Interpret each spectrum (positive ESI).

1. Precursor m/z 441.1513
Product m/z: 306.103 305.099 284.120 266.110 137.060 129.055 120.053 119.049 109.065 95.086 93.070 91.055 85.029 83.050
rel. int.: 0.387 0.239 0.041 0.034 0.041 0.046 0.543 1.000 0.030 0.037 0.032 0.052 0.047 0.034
ann: - [C14H18NaO6+] - - [C8H9O2+] [C6H9O3+] - [C8H7O+] - - - [C7H7+] [C4H5O2+] -
What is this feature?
C22H26NaO8+; most likely C22H26O8 as [M+Na]+. No structure assigned. Likely class: Benzene and substituted derivatives. Retention 10.2 min.

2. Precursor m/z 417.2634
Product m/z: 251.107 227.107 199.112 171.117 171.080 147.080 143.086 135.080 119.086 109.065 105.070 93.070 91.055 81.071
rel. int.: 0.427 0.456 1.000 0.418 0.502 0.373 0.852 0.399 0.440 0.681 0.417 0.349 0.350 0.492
ann: - [C15H15O2+] [C14H15O+] [C13H15+] [C12H11O+] [C10H11O+] [C11H11+] [C9H11O+] [C9H11+] [C7H9O+] [C8H9+] [C7H9+] [C7H7+] [C6H9+]
What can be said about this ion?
Composition C25H37O5+; not identified further. Retention 10.4 min.

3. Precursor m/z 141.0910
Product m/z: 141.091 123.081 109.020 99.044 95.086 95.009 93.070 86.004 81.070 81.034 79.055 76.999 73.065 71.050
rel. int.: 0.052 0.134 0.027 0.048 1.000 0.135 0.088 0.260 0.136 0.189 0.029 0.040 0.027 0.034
ann: [C8H13O2+ precursor] [C8H11O+ loss of H2O] - [C5H7O2+ loss of C3H6] [C7H11+ loss of CH2O2] - [C7H9+ loss of CH4O2] - [C6H9+ loss of C2H4O2] [C5H5O+ loss of C3H8O] - - - -
Annotation?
Composition C8H13O2+; not identified further. Retention 10.4 min.

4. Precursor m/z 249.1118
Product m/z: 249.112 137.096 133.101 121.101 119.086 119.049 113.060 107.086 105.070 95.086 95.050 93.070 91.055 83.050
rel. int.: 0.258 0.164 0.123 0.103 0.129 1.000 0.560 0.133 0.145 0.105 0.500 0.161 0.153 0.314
ann: [C14H17O4+ precursor] [C9H13O+] [C10H13+] [C9H13+] [C9H11+] [C8H7O+] [C6H9O2+] [C8H11+] [C8H9+] [C7H11+] [C6H7O+] [C7H9+] [C7H7+] [C5H7O+]
Identity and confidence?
Composition C14H17O4+; not identified further. Retention 10.4 min.
Possible structures for C14H16O4 [M+H]+ (probability): Cc1ccc(C2OCC3OC=CC(O)C3O2)cc1 (0.10); none of these (0.90)

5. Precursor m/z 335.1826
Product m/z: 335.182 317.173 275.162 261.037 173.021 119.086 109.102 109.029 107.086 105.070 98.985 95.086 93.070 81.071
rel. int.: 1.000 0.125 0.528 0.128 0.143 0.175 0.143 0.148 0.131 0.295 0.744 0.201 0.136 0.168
ann: [C17H28NaO5+ precursor] [C17H26NaO4+ loss of H2O] [C15H24NaO3+ loss of C2H4O2] - - [C9H11+] [C8H13+] [C6H5O2+] [C8H11+] [C8H9+] - [C7H11+] [C7H9+] [C6H9+]
Which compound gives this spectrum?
C17H28NaO5+; most likely C17H28O5 as [M+Na]+. No structure assigned. Retention 10.6 min.

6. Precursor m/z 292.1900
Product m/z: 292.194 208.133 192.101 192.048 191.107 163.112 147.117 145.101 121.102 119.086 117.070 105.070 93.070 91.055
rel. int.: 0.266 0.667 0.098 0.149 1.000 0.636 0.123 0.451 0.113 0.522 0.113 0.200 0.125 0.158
ann: [C17H26NO3+ precursor] [C12H18NO2+ loss of C5H8O] [C11H14NO2+] - [C12H15O2+] [C11H15O+] [C11H15+] [C11H13+] [C9H13+] [C9H11+] [C9H9+] [C8H9+] [C7H9+] [C7H7+]
What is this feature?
Composition C17H26NO3+; not identified further. Retention 10.6 min.

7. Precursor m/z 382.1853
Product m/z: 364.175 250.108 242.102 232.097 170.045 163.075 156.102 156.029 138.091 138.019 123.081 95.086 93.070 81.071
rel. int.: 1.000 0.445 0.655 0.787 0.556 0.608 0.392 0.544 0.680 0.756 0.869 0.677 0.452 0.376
ann: [C19H26NO6+ loss of H2O] [C13H16NO4+] [C11H16NO5+] [C13H14NO3+] [C7H8NO4+] [C10H11O2+] [C8H14NO2+] [C6H6NO4+] [C8H12NO+] [C6H4NO3+] [C8H11O+] [C7H11+] [C7H9+] [C6H9+]
Best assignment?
C19H28NO7+; most likely C19H27NO7 as [M+H]+. No structure assigned. Retention 10.7 min.

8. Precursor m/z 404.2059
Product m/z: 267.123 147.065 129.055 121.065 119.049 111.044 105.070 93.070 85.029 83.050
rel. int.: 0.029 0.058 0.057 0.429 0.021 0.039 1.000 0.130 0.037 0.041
ann: - [C6H11O4+] [C6H9O3+] [C8H9O+] - - [C8H9+] [C7H9+] - [C5H7O+]
Annotation?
C22H30NO6+; most likely C22H26O6 as [M+NH4]+. No structure assigned. Retention 10.7 min.
Possible structures for C22H26O6 [M+NH4]+ (probability): Cc1ccc(C2OC3COC(c4ccc(C)cc4)OC3C(C(O)CO)O2)cc1 (0.47); Cc1ccc(C2OCC(C(O)C(O)C3COC(c4ccc(C)cc4)O3)O2)cc1 (0.09); Cc1ccccc1C1OC2COC(c3ccccc3C)OC2C(C(O)CO)O1 (0.04); Cc1ccc(C2OCC(C3OC(c4ccc(C)cc4)OC3C(O)CO)O2)cc1 (0.03); none of these (0.37)

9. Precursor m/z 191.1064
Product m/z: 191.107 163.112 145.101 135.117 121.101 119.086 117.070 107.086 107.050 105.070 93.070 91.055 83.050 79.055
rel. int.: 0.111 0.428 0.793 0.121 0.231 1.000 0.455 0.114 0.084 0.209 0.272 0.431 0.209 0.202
ann: [C12H15O2+ precursor] [C11H15O+ loss of CO] [C11H13+ loss of CH2O2] [C10H15+ loss of C2O2] [C9H13+ loss of C3H2O2] [C9H11+ loss of C3H4O2] [C9H9+ loss of C3H6O2] [C8H11+ loss of C4H4O2] [C7H7O+ loss of C5H8O] [C8H9+ loss of C4H6O2] [C7H9+ loss of C5H6O2] [C7H7+] [C5H7O+] [C6H7+]
What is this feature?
Composition C12H15O2+; not identified further. Retention 10.7 min.

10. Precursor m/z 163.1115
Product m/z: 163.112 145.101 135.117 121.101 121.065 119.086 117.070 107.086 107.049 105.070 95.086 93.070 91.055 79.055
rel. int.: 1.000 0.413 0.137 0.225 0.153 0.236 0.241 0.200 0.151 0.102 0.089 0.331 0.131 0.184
ann: [C11H15O+ precursor] [C11H13+ loss of H2O] [C10H15+ loss of CO] [C9H13+ loss of C2H2O] [C8H9O+ loss of C3H6] [C9H11+ loss of C2H4O] [C9H9+ loss of C2H6O] [C8H11+ loss of C3H4O] [C7H7O+ loss of C4H8] [C8H9+ loss of C3H6O] [C7H11+ loss of C4H4O] [C7H9+ loss of C4H6O] [C7H7+ loss of C4H8O] [C6H7+ loss of C5H8O]
What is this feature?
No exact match. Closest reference: Dihydrojasmonic Acid, CCCCCC1C(=O)CCC1CC(=O)O ([M+H-2H2O]+ 177.1274), shifted by -14.0157 (-CH2). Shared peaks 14, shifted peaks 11. That gives C11H15O+. Treat the relationship as a lead only. Possibly an in-source product of scan 9. Retention 10.7 min.

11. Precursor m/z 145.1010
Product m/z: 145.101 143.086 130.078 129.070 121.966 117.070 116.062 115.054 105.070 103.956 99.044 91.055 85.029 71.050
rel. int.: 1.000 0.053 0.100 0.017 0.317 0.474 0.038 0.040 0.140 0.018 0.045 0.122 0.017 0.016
ann: [C11H13+ precursor] - [C10H10+•] - - [C9H9+ loss of C2H4] - [C9H7+ loss of C2H6] [C8H9+ loss of C3H4] - - [C7H7+ loss of C4H6] - -
Annotation?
Composition C11H13+; not identified further. Possibly formed in the source. May be an in-source fragment of scan 9. Retention 10.7 min.

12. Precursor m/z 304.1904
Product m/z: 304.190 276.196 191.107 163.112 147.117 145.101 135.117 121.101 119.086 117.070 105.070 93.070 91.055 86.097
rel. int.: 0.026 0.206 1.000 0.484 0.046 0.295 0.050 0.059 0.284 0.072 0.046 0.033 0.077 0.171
ann: [C18H26NO3+ precursor] [C17H26NO2+ loss of CO] [C12H15O2+] [C11H15O+] [C11H15+] [C11H13+] [C10H15+] [C9H13+] [C9H11+] [C9H9+] [C8H9+] - [C7H7+] [C5H12N+]
Annotation?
Composition C18H26NO3+; not identified further. Likely class: Carboxylic acids and derivatives. Retention 10.8 min.

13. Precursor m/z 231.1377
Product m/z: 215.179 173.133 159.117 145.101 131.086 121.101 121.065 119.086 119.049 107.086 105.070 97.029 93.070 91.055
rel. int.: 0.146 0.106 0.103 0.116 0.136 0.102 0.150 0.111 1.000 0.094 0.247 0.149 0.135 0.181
ann: - [C13H17+ loss of C2H2O2] [C12H15+ loss of C3H4O2] [C11H13+ loss of C4H6O2] [C10H11+] [C9H13+] [C8H9O+] [C9H11+] [C8H7O+] [C8H11+] [C8H9+] [C5H5O2+] [C7H9+] [C7H7+]
Annotation?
Composition C15H19O2+; not identified further. Retention 10.8 min.

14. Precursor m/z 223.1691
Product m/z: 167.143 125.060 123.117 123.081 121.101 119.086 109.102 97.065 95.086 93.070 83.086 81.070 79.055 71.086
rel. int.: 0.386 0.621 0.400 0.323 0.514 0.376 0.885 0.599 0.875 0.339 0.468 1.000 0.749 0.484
ann: [C11H19O+ loss of C3H4O] [C7H9O2+ loss of C7H14] [C9H15+] [C8H11O+] [C9H13+] [C9H11+] [C8H13+] [C6H9O+] [C7H11+] [C7H9+] [C6H11+] [C6H9+] [C6H7+] [C5H11+]
Best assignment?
C14H23O2+; most likely C14H22O2 as [M+H]+. No structure assigned. Retention 10.8 min.

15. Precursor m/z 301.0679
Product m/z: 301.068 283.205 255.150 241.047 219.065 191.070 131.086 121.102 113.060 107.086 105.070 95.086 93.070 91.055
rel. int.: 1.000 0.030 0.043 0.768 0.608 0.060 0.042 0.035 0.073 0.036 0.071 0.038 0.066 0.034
ann: [C14H14NaO6+ precursor] - - [C12H10NaO4+ loss of C2H4O2] [C12H11O4+ loss of C2H3NaO2] [C11H11O3+] [C10H11+] - [C6H9O2+] [C8H11+] [C8H9+] [C7H11+] [C7H9+] [C7H7+]
What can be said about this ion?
C14H14NaO6+; most likely C14H14O6 as [M+Na]+. No structure assigned. Retention 10.9 min.

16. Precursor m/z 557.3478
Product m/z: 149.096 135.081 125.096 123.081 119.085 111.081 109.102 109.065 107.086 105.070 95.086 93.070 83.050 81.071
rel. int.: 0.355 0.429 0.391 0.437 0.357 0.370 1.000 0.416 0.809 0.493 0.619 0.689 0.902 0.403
ann: [C10H13O+] [C9H11O+] [C8H13O+] [C8H11O+] [C9H11+] - [C8H13+] [C7H9O+] [C8H11+] [C8H9+] [C7H11+] [C7H9+] [C5H7O+] [C6H9+]
What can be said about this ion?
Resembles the [M+H]+ spectrum of carbenoxolone (CC1(C(=O)O)CCC2(C)CCC3(C)C(=CC(=O)C4C5(C)CCC(OC(=O)CCC(=O)O)C(C)(C)C5CCC43C)C2C1, m/z 571.3629); the precursor differs by -CH2. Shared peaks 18, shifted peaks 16. Formula C33H48O7, [M+H]+. Treat the relationship as a lead only. Retention 11.0 min.

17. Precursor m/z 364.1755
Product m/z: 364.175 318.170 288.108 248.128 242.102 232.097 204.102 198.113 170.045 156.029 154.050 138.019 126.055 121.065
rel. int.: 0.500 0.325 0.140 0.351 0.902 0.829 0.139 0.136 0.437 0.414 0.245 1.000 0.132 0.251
ann: [C19H26NO6+ precursor] [C18H24NO4+ loss of CH2O2] - [C14H18NO3+] [C11H16NO5+] [C13H14NO3+] [C12H14NO2+] [C10H16NO3+] [C7H8NO4+] [C6H6NO4+] [C7H8NO3+] [C6H4NO3+] [C6H8NO2+] [C8H9O+]
Annotation?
C19H26NO6+; most likely C19H25NO6 as [M+H]+. No structure assigned. Likely class: Fatty Acyls. Retention 11.1 min.
Possible structures for C19H25NO6 [M+H]+ (probability): CC=CC=CC=CC(O)=C1C(=O)C(CC(O)(C(=O)O)C(C)C)N(C)C1=O (in silico) (0.21); none of these (0.79)

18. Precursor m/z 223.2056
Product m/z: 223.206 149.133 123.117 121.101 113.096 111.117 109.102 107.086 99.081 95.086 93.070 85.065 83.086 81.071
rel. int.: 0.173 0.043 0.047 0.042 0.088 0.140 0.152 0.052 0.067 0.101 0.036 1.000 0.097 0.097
ann: [C15H27O+ precursor] [C11H17+ loss of C4H10O] [C9H15+] [C9H13+] [C7H13O+] [C8H15+] [C8H13+] [C8H11+] [C6H11O+] [C7H11+] - [C5H9O+] [C6H11+] [C6H9+]
What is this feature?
Composition C15H27O+; not identified further. Retention 11.1 min.

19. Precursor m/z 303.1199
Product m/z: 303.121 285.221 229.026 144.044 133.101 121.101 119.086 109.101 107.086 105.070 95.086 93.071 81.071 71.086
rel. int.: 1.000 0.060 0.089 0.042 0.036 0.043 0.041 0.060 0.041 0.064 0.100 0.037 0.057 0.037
ann: [C15H20NaO5+ precursor] - - - [C10H13+] [C9H13+] [C9H11+] [C8H13+] [C8H11+] [C8H9+] [C7H11+] [C7H9+] [C6H9+] [C5H11+]
What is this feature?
C15H20NaO5+; most likely C15H20O5 as [M+Na]+. No structure assigned. Retention 11.1 min.

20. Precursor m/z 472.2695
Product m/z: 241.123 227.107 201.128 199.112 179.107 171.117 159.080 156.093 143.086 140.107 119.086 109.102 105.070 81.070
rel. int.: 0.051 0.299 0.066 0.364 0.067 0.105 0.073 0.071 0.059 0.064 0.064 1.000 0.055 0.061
ann: [C16H17O2+] [C15H15O2+] [C14H17O+] [C14H15O+] [C11H15O2+] [C13H15+] [C11H11O+] - [C11H11+] [C8H14NO+] [C9H11+] [C8H13+] [C8H9+] [C6H9+]
What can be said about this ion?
Composition C27H38NO6+; not identified further. Retention 11.2 min.

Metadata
The study covers: Fungi, Bacteria, Eukaryota
Preparation in this study: Sediment extracts analysed by UHPLC coupled to Q Exactive Orbitrap mass spectrometer.
Method: UHPLC Q Exactive Orbitrap
Material: ocean sediment
Project: Ocean Sediments
